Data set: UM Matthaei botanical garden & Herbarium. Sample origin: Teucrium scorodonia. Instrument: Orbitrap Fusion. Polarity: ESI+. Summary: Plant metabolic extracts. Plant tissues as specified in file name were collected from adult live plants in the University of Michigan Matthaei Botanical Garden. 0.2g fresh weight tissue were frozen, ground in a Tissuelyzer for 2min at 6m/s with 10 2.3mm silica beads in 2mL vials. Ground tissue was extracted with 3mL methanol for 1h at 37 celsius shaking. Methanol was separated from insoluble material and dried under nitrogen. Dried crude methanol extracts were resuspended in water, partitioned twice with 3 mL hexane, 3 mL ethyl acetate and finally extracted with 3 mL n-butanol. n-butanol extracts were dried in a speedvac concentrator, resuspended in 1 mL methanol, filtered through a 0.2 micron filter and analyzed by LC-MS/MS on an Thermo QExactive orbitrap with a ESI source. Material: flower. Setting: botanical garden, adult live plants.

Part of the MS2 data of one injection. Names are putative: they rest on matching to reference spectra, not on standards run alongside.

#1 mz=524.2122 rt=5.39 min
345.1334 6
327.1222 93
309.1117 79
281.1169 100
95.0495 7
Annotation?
C25H34NO11+; most likely C25H30O11 as [M+NH4]+. No structure assigned.
Assigned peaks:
95.0495: C6H7O+
281.1169: C18H17O3+
327.1222: C19H19O5+
345.1334: C19H21O6+

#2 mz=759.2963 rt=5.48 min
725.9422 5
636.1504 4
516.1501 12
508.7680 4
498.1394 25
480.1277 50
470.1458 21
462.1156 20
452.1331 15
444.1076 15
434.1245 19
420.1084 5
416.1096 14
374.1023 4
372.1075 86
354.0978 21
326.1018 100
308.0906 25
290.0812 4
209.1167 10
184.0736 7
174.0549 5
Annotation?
Unassigned.

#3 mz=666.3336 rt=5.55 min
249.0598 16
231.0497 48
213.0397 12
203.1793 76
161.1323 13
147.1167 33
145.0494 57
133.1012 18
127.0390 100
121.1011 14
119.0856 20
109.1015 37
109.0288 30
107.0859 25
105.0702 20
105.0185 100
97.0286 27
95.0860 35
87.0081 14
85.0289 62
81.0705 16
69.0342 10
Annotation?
C30H52NO15+; most likely C30H48O15 as [M+NH4]+. No structure assigned.
Assigned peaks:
69.0342: C4H5O+
81.0705: C6H9+
85.0289: C4H5O2+
87.0081: C3H3O3+
95.0860: C7H11+
97.0286: C5H5O2+
105.0185: C3H5O4+
105.0702: C8H9+
107.0859: C8H11+
109.0288: C6H5O2+
109.1015: C8H13+
119.0856: C9H11+
121.1011: C9H13+
127.0390: C6H7O3+
133.1012: C10H13+
145.0494: C6H9O4+
147.1167: C11H15+
161.1323: C12H17+
203.1793: C15H23+
213.0397: C9H9O6+
231.0497: C9H11O7+
249.0598: C9H13O8+

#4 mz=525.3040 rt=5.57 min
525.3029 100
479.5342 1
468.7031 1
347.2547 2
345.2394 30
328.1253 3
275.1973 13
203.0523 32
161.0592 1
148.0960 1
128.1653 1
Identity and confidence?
C26H46NaO9+; most likely C26H46O9 as [M+Na]+. No structure assigned. Likely class: Prenol lipids.
Assigned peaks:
161.0592: C10H9O2+
203.0523: C6H12NaO6+
275.1973: C16H28NaO2+
345.2394: C20H34NaO3+
347.2547: C20H36NaO3+
525.3029: C26H46NaO9+ (precursor)

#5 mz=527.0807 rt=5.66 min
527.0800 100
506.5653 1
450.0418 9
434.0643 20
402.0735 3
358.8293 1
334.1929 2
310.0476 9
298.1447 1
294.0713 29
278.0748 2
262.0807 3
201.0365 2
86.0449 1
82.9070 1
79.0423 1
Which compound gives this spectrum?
Not annotated.

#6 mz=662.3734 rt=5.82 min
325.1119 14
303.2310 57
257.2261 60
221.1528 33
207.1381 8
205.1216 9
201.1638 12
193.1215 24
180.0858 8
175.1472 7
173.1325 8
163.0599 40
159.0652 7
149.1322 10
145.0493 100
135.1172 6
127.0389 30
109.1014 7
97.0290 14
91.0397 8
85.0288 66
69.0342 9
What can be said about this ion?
C32H56NO13+; most likely C32H52O13 as [M+NH4]+. No structure assigned. Likely class: Prenol lipids.
Assigned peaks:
69.0342: C4H5O+
85.0288: C4H5O2+
91.0397: C3H7O3+
97.0290: C5H5O2+
109.1014: C8H13+
127.0389: C6H7O3+
135.1172: C10H15+
145.0493: C6H9O4+
149.1322: C11H17+
159.0652: C7H11O4+
163.0599: C6H11O5+
173.1325: C13H17+
193.1215: C12H17O2+
201.1638: C15H21+
205.1216: C13H17O2+
207.1381: C13H19O2+
221.1528: C14H21O2+
257.2261: C19H29+
303.2310: C20H31O2+
325.1119: C12H21O10+

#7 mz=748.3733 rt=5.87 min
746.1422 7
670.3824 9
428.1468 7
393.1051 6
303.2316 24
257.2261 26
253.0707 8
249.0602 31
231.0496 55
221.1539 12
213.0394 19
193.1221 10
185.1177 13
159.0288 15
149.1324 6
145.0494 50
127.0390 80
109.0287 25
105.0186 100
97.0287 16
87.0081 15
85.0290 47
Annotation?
C35H58NO16+; most likely C35H54O16 as [M+NH4]+. No structure assigned.
Assigned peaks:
85.0290: C4H5O2+
87.0081: C3H3O3+
97.0287: C5H5O2+
105.0186: C3H5O4+
109.0287: C6H5O2+
127.0390: C6H7O3+
145.0494: C6H9O4+
149.1324: C11H17+
159.0288: C6H7O5+
185.1177: C10H17O3+
193.1221: C12H17O2+
213.0394: C9H9O6+
221.1539: C14H21O2+
231.0496: C9H11O7+
249.0602: C9H13O8+
253.0707: C12H13O6+
257.2261: C19H29+
303.2316: C20H31O2+
670.3824: C34H56NO12+ (loss of CH2O4)

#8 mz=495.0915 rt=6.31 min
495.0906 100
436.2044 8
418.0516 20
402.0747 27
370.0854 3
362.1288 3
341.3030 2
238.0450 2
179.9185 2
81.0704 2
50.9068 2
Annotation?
No confident match or formula.

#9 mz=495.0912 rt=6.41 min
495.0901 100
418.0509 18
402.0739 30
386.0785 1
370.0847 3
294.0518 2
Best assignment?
No annotation.

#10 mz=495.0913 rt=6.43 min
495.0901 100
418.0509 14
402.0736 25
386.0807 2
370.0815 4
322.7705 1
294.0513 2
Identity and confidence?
Not annotated.

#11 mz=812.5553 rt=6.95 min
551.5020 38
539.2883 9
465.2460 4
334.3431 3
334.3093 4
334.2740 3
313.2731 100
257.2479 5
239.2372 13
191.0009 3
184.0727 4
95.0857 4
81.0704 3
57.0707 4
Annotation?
[M+NH4]+ of SQDG 16:0_16:0, C41H78O12S (rule-based lipid annotation).
Assigned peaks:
95.0857: C7H11+
239.2372: C16H31O+
257.2479: C16H33O2+
313.2731: C19H37O3+
334.3093: C22H40NO+
539.2883: C25H47O10S+
551.5020: C35H67O4+

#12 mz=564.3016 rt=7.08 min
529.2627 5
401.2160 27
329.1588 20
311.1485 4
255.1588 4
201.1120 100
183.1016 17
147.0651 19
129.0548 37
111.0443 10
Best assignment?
C26H46NO12+; most likely C26H42O12 as [M+NH4]+. No structure assigned. Likely class: Carboxylic acids and derivatives.
Chance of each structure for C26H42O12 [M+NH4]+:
O=C(O)CCCCC(=O)OCCCCOC(=O)CCCCC(=O)OCCCCOC(=O)CCCCC(=O)O (in silico) 18%
none of these 82%
Assigned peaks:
111.0443: C6H7O2+
129.0548: C6H9O3+
147.0651: C6H11O4+
183.1016: C10H15O3+
201.1120: C10H17O4+
255.1588: C14H23O4+
311.1485: C16H23O6+
329.1588: C16H25O7+
401.2160: C20H33O8+
529.2627: C26H41O11+ (loss of H2O + NH3)

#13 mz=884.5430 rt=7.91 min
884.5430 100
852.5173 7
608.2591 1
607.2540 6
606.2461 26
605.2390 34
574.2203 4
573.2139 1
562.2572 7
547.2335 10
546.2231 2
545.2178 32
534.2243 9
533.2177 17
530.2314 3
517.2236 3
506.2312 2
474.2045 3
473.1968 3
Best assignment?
Not annotated.

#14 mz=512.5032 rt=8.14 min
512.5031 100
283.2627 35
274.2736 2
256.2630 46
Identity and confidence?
Composition C32H66NO3+; not identified further.
Assigned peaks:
256.2630: C16H34NO+
274.2736: C16H36NO2+
283.2627: C18H35O2+
512.5031: C32H66NO3+ (precursor)

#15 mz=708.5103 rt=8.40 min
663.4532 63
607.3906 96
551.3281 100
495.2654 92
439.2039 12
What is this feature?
Unassigned.

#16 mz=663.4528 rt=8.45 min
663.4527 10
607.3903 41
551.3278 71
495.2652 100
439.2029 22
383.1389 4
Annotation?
Putatively Tris(2,4-di-tert-butylphenyl)phosphate (C42H63O4P, [M+H]+): CC(C)(C)c1ccc(OP(=O)(Oc2ccc(C(C)(C)C)cc2C(C)(C)C)Oc2ccc(C(C)(C)C)cc2C(C)(C)C)c(C(C)(C)C)c1. Compound class: Organic acids and derivatives / Organic phosphoric acids and derivatives. May be an in-source fragment of 15.
Assigned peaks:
439.2029: C26H32O4P+
495.2652: C30H40O4P+
551.3278: C34H48O4P+
607.3903: C38H56O4P+ (loss of C4H8)
663.4527: C42H64O4P+ (precursor)
